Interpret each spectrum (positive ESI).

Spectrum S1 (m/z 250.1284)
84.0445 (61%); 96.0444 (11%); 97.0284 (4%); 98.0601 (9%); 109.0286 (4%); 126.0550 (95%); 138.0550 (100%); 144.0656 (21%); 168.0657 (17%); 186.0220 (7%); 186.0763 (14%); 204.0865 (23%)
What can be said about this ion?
C10H20NO6+; most likely C10H19NO6 as [M+H]+. No structure assigned. Likely class: Organooxygen compounds. Retention 2.8 min.
Structure candidates for C10H19NO6 [M+H]+, most likely first: CCOC1OC(CO)C(O)C(O)C1NC(C)=O (0.55); none of these (0.45)
Assigned peaks: 204.0865 = C8H14NO5+ (loss of C2H6O); 186.0763 = C8H12NO4+ (loss of C2H8O2); 168.0657 = C8H10NO3+ (loss of C2H10O3); 144.0656 = C6H10NO3+; 138.0550 = C7H8NO2+; 126.0550 = C6H8NO2+; 98.0601 = C5H8NO+; 97.0284 = C5H5O2+; 96.0444 = C5H6NO+; 84.0445 = C4H6NO+

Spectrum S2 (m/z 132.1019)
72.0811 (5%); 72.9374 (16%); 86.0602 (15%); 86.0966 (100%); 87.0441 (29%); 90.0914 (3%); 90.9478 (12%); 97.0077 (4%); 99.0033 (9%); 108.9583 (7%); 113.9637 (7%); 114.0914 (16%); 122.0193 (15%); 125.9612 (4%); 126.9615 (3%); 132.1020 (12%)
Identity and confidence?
The ion is C6H14NO2+. Likely class: Carboxylic acids and derivatives. May be an in-source fragment. Retention 2.8 min.
Assigned peaks: 132.1020 = C6H14NO2+ (precursor); 114.0914 = C6H12NO+ (loss of H2O); 87.0441 = C4H7O2+ (loss of C2H7N); 86.0966 = C5H12N+ (loss of CH2O2); 86.0602 = C4H8NO+ (loss of C2H6O); 72.0811 = C4H10N+ (loss of C2H4O2)

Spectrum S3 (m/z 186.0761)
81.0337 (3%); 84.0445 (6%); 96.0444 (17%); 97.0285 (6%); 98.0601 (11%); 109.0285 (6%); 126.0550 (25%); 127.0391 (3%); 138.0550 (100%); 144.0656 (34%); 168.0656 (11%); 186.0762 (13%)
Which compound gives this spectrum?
The ion is C8H12NO4+. Likely class: Organooxygen compounds. Retention 2.9 min.
Structure candidates, most likely first: N-acetylglucosamine, CC(=O)NC1C(O)OC(CO)C(O)C1O as [M+H-2H2O]+ (0.30); N-Acetyl-D-Mannosamine, CC(=O)NC(C=O)C(O)C(O)C(O)CO as [M+H-2H2O]+ (0.13); CC(=O)NC1C2OCC(O2)C(O)C1O as [M+H-H2O]+ (0.09); 2-Acetamidoglucal, CC(=O)NC1=COC(CO)C(O)C1O as [M+H-H2O]+ (0.08); CC(=O)NC1=CC(O)C(CO)OC1O as [M+H-H2O]+ (0.06); none of these (0.34)
Assigned peaks: 186.0762 = C8H12NO4+ (precursor); 168.0656 = C8H10NO3+ (loss of H2O); 144.0656 = C6H10NO3+ (loss of C2H2O); 138.0550 = C7H8NO2+ (loss of CH4O2); 126.0550 = C6H8NO2+ (loss of C2H4O2); 109.0285 = C6H5O2+ (loss of C2H7NO2); 98.0601 = C5H8NO+ (loss of C3H4O3); 97.0285 = C5H5O2+ (loss of C3H7NO2); 96.0444 = C5H6NO+ (loss of C3H6O3); 84.0445 = C4H6NO+

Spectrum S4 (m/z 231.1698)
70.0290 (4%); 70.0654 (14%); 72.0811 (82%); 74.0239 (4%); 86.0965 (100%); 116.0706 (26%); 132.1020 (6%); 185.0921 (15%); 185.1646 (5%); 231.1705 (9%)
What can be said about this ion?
C11H23N2O3+; most likely C11H22N2O3 as [M+H]+. No structure assigned. Likely class: Carboxylic acids and derivatives. Retention 2.8 min.
Assigned peaks: 231.1705 = C11H23N2O3+ (precursor); 185.1646 = C10H21N2O+ (loss of CH2O2); 132.1020 = C6H14NO2+ (loss of C5H9NO); 116.0706 = C5H10NO2+; 86.0965 = C5H12N+; 72.0811 = C4H10N+; 70.0654 = C4H8N+; 70.0290 = C3H4NO+

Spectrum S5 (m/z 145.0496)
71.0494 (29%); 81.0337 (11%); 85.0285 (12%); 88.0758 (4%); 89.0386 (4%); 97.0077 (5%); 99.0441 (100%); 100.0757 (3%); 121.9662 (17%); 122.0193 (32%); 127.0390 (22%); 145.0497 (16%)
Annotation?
The ion is C6H9O4+. Retention 2.8 min.
Assigned peaks: 145.0497 = C6H9O4+ (precursor); 127.0390 = C6H7O3+ (loss of H2O); 99.0441 = C5H7O2+ (loss of CH2O2); 85.0285 = C4H5O2+ (loss of C2H4O2); 81.0337 = C5H5O+ (loss of CH2O2 + H2O); 71.0494 = C4H7O+ (loss of C2H2O3)

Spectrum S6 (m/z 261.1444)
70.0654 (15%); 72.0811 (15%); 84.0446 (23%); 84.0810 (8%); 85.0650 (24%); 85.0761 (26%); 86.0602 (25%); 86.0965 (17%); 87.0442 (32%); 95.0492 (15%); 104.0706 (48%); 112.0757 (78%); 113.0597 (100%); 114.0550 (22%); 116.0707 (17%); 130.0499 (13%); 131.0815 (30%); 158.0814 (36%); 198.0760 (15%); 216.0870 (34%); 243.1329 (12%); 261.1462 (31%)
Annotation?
C11H21N2O5+; most likely C11H20N2O5 as [M+H]+. No structure assigned. Likely class: Carboxylic acids and derivatives. Retention 2.7 min.
Assigned peaks: 261.1462 = C11H21N2O5+ (precursor); 216.0870 = C9H14NO5+ (loss of C2H7N); 198.0760 = C9H12NO4+ (loss of C2H9NO); 158.0814 = C7H12NO3+; 131.0815 = C5H11N2O2+; 130.0499 = C5H8NO3+; 116.0707 = C5H10NO2+; 114.0550 = C5H8NO2+; 113.0597 = C6H9O2+; 112.0757 = C6H10NO+; 104.0706 = C4H10NO2+; 95.0492 = C6H7O+; 87.0442 = C4H7O2+; 86.0965 = C5H12N+; 86.0602 = C4H8NO+; 85.0761 = C4H9N2+; 85.0650 = C5H9O+; 84.0810 = C5H10N+; 84.0446 = C4H6NO+; 72.0811 = C4H10N+; 70.0654 = C4H8N+

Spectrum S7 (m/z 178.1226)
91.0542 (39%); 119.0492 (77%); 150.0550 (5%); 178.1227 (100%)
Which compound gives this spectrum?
The ion is C11H16NO+. Retention 2.8 min.
Structure candidates for C11H16NO [M]+, most likely first: [(E)-2-(4-hydroxyphenyl)ethenyl]-trimethylazanium, C[N+](C)(C)C=Cc1ccc(O)cc1 (0.12); trimethyl(phenacyl)azanium, C[N+](C)(C)CC(=O)c1ccccc1 (0.10); trimethyl-(4-methylbenzoyl)azanium, Cc1ccc(C(=O)[N+](C)(C)C)cc1 (0.06); (2-formylphenyl)methyl-trimethylazanium, C[N+](C)(C)Cc1ccccc1C=O (0.05); none of these (0.67)
Assigned peaks: 178.1227 = C11H16NO+ (precursor); 119.0492 = C8H7O+ (loss of C3H9N); 91.0542 = C7H7+ (loss of C4H9NO)

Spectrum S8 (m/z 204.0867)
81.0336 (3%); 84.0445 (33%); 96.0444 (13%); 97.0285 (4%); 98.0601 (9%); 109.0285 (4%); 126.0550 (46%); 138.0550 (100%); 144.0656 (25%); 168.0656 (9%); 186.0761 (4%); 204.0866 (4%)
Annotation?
The ion is C8H14NO5+. Likely class: Organooxygen compounds. Retention 2.8 min.
Assigned peaks: 204.0866 = C8H14NO5+ (precursor); 186.0761 = C8H12NO4+ (loss of H2O); 168.0656 = C8H10NO3+ (loss of 2 H2O); 144.0656 = C6H10NO3+ (loss of C2H4O2); 138.0550 = C7H8NO2+ (loss of CH6O3); 126.0550 = C6H8NO2+ (loss of C2H6O3); 109.0285 = C6H5O2+ (loss of C2H9NO3); 98.0601 = C5H8NO+; 97.0285 = C5H5O2+; 96.0444 = C5H6NO+; 84.0445 = C4H6NO+

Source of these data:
Organism: Penicillium
Instrument: Q Exactive
Study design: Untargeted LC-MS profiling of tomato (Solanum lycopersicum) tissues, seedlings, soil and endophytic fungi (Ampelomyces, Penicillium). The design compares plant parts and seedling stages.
Time: 1 week
Method: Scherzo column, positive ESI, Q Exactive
Extract: methanol-water (1:1)
Material: fungal Mycelia
Study: Tomato Endophyte Positive Mode
Tags: Tomato, Endophyte
